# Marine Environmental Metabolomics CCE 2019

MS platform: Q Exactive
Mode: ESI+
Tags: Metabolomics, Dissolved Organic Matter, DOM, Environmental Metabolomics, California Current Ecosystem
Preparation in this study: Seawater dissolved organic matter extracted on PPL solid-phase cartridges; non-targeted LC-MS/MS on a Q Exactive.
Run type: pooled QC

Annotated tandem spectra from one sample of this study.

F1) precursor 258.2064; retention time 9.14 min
strong (>30%): 226.180 [C13H24NO2+ (loss of CH4O)]
medium (5-30%): 81.071 [C6H9+] 83.086 [C6H11+] 95.086 [C7H11+] 107.086 [C8H11+] 109.102 [C8H13+] 121.101 [C9H13+] 149.133 [C11H17+] 163.148 [C12H19+ (loss of C2H9NO3)] 173.133 [C13H17+ (loss of CH11NO3)] 180.175 [C12H22N+ (loss of C2H6O3)] 181.159 [C12H21O+ (loss of C2H7NO2)] 208.170 [C13H22NO+ (loss of CH6O2)] 222.222
Interpretation: C14H28NO3+; most likely C14H27NO3 as [M+H]+. No structure assigned. Likely class: Fatty Acyls. Confidence 0.98.
Structure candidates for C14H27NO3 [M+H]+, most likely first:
  COC(=O)CCCCCCCCCCCC(N)=O (in silico) 9%
  14-amino-14-oxotetradecanoic acid, NC(=O)CCCCCCCCCCCCC(=O)O (in silico) 3%
  other 88%

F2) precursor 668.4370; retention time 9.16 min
strong (>30%): 668.437 [C36H62NO10+ precursor]
medium (5-30%): 95.086 [C7H11+] 500.372 518.385 [C31H52NO5+] 536.395 [C31H54NO6+]
weak (<5%): 93.070 [C7H9+] 107.086 [C8H11+] 119.086 [C9H11+] 121.102 [C9H13+] 133.102 156.102 [C8H14NO2+] 238.181 [C14H24NO2+] 426.338 [C28H44NO2+] 444.346
Interpretation: Tentative composition C36H62NO10+. Confidence 0.84.

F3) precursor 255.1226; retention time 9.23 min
strong (>30%): 209.117 [C12H17O3+ (loss of CH2O2)] 237.112 [C13H17O4+ (loss of H2O)]
medium (5-30%): 111.044 [C6H7O2+] 153.055 [C8H9O3+] 181.122 [C11H17O2+ (loss of C2H2O3)] 191.107 [C12H15O2+ (loss of CH2O2 + H2O)]
weak (<5%): 109.101 181.050 237.184
Interpretation: C13H19O5+; most likely C13H18O5 as [M+H]+. No structure assigned. Confidence 0.95.
Structure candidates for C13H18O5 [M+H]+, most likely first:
  CC(=O)C(CC(=O)O)C1=C(O)CC(C)(C)CC1=O 26%
  CC1(C)CC(=O)C(=C(O)CCCC(=O)O)C(=O)C1 22%
  CC1(C)CC2(C)CC(=O)C1C(C(=O)O)C2C(=O)O 9%
  other 43%

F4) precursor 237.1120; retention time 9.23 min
strong (>30%): 209.117 [C12H17O3+ (loss of CO)]
medium (5-30%): 83.050 [C5H7O+] 111.044 [C6H7O2+] 125.060 [C7H9O2+] 153.055 [C8H9O3+ (loss of C5H8O)] 163.112 [C11H15O+ (loss of C2H2O3)] 177.127 181.050 [C9H9O4+ (loss of C4H8)] 181.122 [C11H17O2+ (loss of C2O2)] 191.107 [C12H15O2+ (loss of CH2O2)] 205.122 237.111 [C13H17O4+ precursor]
weak (<5%): 121.101 [C9H13+] 195.101 [C11H15O3+ (loss of C2H2O)]
Interpretation: Ion formula C13H17O4+; adduct and structure open. Confidence 0.99.
Structure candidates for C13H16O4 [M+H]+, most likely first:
  CC1(C)CC(=O)C2=C(C1)OC1OC(=O)CC21C 6%
  CC1(C)CC(=O)C2=C(C1)OC1(CCC(=O)O1)C2 6%
  other 88%

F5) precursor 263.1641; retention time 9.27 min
strong (>30%): 83.086 [C6H11+] 107.086 [C8H11+] 109.065 [C7H9O+] 159.117 [C12H15+] 203.143 [C14H19O+ (loss of C2H4O2)] 217.159 [C15H21O+ (loss of CH2O2)] 245.154 [C16H21O2+ (loss of H2O)] 263.163 [C16H23O3+ precursor]
medium (5-30%): 81.071 [C6H9+] 97.065 119.086 [C9H11+] 157.101 [C12H13+] 161.096 [C11H13O+] 203.107 [C13H15O2+ (loss of C3H8O)]
Interpretation: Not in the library, but it fragments like parthenolide (C=C1C(=O)OC2C1CCC(C)=CCCC1(C)OC21) offset by +14.0157 = +CH2. Likely C16H22O3, observed as [M+H]+. The scaffold is a hypothesis.

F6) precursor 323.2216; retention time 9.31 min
strong (>30%): 91.055 [C7H7+] 105.070 [C8H9+] 119.086 [C9H11+] 121.101 [C9H13+] 131.086 [C10H11+] 133.101 135.117 [C10H15+] 145.101 147.117 [C11H15+] 171.117 [C13H15+] 213.164 [C16H21+] 231.174 323.221 [C19H31O4+ precursor]
medium (5-30%): 93.070 [C7H9+]
Interpretation: Ion formula C19H31O4+; adduct and structure open. Confidence 1.00.

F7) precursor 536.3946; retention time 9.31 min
strong (>30%): 518.384 [C31H52NO5+ (loss of H2O)] 536.395 [C31H54NO6+ precursor]
medium (5-30%): 81.070 [C6H9+] 93.070 [C7H9+] 95.086 [C7H11+] 107.086 [C8H11+] 119.086 [C9H11+] 121.101 [C9H13+] 147.117 [C11H15+] 156.102 [C8H14NO2+] 324.253 444.347 462.357 500.373
Interpretation: Ion formula C31H54NO6+; adduct and structure open. Confidence 1.00.

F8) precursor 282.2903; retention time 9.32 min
strong (>30%): 81.071 [C6H9+] 112.112 [C7H14N+] 211.217 [C13H27N2+ (loss of C4H9N)] 282.290 [C17H36N3+ precursor]
medium (5-30%): 75.092 [C3H11N2+] 84.081 [C5H10N+] 95.086 [C7H11+] 129.139 [C7H17N2+] 137.133 [C10H17+] 146.165 [C7H20N3+]
weak (<5%): 79.055 [C6H7+] 121.101 265.180 265.264
Interpretation: C17H36N3+; most likely C17H35N3 as [M+H]+. No structure assigned. Confidence 0.98.
Structure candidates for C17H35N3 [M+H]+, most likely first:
  CC(C)=CCCC(C)=CCNCCCNCCCCN (in silico) 8%
  CC(C)=CCCC(C)=CCNCCCCNCCCN (in silico) 6%
  other 86%
